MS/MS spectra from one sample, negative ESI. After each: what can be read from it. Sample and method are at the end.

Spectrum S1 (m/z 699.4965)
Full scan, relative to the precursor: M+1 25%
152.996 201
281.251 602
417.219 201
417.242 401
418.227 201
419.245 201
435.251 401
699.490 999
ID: PA 18:1_18:1, C39H73O8P, [M-H]-; phosphatidic acid by its class-specific fragments. RT = 3.4 min

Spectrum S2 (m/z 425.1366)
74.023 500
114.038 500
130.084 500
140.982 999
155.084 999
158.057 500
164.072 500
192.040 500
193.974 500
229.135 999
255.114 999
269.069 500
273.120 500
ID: Unassigned. RT = 3.4 min

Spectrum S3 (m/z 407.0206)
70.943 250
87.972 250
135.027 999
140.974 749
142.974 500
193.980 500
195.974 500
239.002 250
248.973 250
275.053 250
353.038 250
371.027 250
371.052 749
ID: No confident match or formula. RT = 3.5 min

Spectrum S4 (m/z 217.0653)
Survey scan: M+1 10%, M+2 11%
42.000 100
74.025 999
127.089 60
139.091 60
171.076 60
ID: Ion C8H13N2O3S-, likely [M-H]- of C8H14N2O3S; structure open. Estimated probability 0.94. RT = 3.6 min.
Structure candidates for C8H14N2O3S [M-H]-, most likely first: CC1(C)SCNC1C(=O)NCC(=O)O (in silico), p=0.15 | none of these, p=0.85

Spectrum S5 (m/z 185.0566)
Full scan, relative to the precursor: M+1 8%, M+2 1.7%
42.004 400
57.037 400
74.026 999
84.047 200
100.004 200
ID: Ion C7H9N2O4-, likely [M-H]- of C7H10N2O4; structure open. Estimated probability 0.98. RT = 3.7 min

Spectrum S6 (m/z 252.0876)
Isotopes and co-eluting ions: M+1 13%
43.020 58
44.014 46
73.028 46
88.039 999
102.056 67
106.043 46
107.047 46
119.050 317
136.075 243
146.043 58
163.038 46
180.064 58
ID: Level 2: N-Lactoyl-tyrosine (N-Lac-Tyr) | C12H15NO5 | [M-H]- | CC(O)C(O)=NC(Cc1ccc(O)cc1)C(=O)O. RT = 3.7 min

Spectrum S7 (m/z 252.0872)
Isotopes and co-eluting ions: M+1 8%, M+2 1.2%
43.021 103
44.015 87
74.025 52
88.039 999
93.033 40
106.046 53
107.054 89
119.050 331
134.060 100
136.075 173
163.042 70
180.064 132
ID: Neutral formula C12H15NO5 ([M-H]-); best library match N-Lactoyl-tyrosine (N-Lac-Tyr), SMILES CC(O)C(O)=NC(Cc1ccc(O)cc1)C(=O)O. RT = 3.7 min

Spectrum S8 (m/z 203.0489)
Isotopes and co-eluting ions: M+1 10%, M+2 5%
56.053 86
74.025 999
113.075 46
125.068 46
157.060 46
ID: Ion C7H11N2O3S-, likely [M-H]- of C7H12N2O3S; structure open. Estimated probability 0.98. RT = 3.7 min.
Structure candidates for C7H12N2O3S [M-H]-, most likely first: O=C(O)CNC(=O)C1CCSCN1 (in silico), p=0.13 | 2-[(2-methyl-1,3-thiazolidine-4-carbonyl)amino]acetic acid, CC1NC(C(=O)NCC(=O)O)CS1, p=0.06 | none of these, p=0.81

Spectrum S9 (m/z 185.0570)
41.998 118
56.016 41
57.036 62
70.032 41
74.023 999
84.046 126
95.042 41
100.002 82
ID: Ion C7H9N2O4-, likely [M-H]- of C7H10N2O4; structure open. Estimated probability 0.96. RT = 3.7 min

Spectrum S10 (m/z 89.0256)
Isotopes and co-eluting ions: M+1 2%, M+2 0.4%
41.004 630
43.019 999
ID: The ion is C3H5O3-. Estimated probability 0.92. RT = 3.8 min

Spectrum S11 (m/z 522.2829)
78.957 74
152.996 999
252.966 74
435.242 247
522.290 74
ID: C24H46NO9P, [M-H]-: LPS 18:1 or an isomer (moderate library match). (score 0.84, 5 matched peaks). RT = 3.8 min

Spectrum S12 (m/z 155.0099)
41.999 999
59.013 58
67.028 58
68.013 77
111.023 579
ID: C5H4N2O4, seen as [M-H]-. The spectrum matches Orotic acid, C(=O)(O)c1cc(O)nc(O)n1 (MSI level 2). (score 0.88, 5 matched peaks). RT = 3.9 min

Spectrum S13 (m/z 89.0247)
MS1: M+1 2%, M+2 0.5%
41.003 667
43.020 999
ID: The ion is C3H5O3-. Estimated probability 1.00. RT = 3.9 min

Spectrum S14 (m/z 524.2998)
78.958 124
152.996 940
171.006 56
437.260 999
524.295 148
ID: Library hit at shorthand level: LPS 18:0 | C24H48NO9P | [M-H]-. RT = 3.9 min

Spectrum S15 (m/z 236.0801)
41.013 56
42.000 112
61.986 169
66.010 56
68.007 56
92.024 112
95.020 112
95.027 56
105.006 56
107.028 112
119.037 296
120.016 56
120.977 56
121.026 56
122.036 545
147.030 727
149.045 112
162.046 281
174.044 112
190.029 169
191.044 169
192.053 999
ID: The ion is C9H10N5O3-. Estimated probability 0.91. RT = 4.0 min

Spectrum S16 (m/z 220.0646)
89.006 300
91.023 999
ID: Ion C8H14NO4S-, likely [M-H]- of C8H15NO4S; structure open. Class: Carboxylic acids and derivatives. Estimated probability 1.00. RT = 4.0 min.
Structure candidates for C8H15NO4S [M-H]-, most likely first: N-Acetyl-S- (3-hydroxypropyl)-cysteine, CC(=O)NC(CSCCCO)C(=O)O, p=0.45 | N-Acetyl-S-(2-hydroxypropyl)-cysteine, CC(=O)NC(CSCC(C)O)C(=O)O, p=0.19 | none of these, p=0.36

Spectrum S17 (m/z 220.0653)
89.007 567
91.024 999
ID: Ion C8H14NO4S-, likely [M-H]- of C8H15NO4S; structure open. Estimated probability 0.99. RT = 4.0 min.
Structure candidates for C8H15NO4S [M-H]-, most likely first: N-Acetyl-S- (3-hydroxypropyl)-cysteine, CC(=O)NC(CSCCCO)C(=O)O, p=0.45 | N-Acetyl-S-(2-hydroxypropyl)-cysteine, CC(=O)NC(CSCC(C)O)C(=O)O, p=0.19 | none of these, p=0.36

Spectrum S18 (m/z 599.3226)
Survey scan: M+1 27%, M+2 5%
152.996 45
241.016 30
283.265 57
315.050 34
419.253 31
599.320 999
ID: [M-H]- of LPI 18:0, C27H53O12P; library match, given at the level the spectrum supports. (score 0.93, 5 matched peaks). RT = 4.0 min

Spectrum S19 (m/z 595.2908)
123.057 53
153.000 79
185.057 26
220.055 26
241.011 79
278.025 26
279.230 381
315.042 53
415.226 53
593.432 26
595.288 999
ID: lysophosphatidylinositol; LPI 18:2; C27H49O12P; [M-H]-. The chain is known only by its carbons and double bonds. RT = 4.0 min

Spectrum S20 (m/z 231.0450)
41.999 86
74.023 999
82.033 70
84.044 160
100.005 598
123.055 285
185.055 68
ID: Ion C8H11N2O4S-, likely [M-H]- of C8H12N2O4S; structure open. Class: Carboxylic acids and derivatives. Estimated probability 0.96. RT = 4.0 min

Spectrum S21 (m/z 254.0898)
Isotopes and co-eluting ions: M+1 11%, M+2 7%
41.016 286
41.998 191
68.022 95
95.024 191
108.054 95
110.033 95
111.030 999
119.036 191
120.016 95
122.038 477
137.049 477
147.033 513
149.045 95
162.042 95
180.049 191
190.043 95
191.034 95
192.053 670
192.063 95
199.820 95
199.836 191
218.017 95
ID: The ion is C9H12N5O4-. Estimated probability 0.94. RT = 4.0 min

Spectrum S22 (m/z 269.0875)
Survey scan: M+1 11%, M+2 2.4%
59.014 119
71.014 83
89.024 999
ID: The ion is C9H17O9-. Estimated probability 0.99. RT = 4.1 min

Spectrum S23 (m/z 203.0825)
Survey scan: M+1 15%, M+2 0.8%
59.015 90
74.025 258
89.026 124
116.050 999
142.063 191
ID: [M-H]- of Tryptophan (C11H12N2O2); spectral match. NC(Cc1c[nH]c2ccccc12)C(=O)O. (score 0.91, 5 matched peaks). RT = 4.1 min

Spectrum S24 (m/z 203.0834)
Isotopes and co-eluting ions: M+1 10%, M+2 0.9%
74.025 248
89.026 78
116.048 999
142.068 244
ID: Putatively Tryptophan (C11H12N2O2, [M-H]-): NC(Cc1c[nH]c2ccccc12)C(=O)O. RT = 4.1 min

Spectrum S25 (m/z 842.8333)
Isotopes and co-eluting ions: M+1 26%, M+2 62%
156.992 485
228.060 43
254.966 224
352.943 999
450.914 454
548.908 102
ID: Unassigned. RT = 4.3 min

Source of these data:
Source: Homo sapiens
Mass spectrometer: ABI Sciex 6600 TripleTOF
Study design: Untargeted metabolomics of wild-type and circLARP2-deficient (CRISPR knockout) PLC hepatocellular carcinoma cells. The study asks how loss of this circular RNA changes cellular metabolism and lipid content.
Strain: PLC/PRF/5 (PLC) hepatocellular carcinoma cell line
Genotype: circLARP2 knockout
Material: Cultured cells
Sample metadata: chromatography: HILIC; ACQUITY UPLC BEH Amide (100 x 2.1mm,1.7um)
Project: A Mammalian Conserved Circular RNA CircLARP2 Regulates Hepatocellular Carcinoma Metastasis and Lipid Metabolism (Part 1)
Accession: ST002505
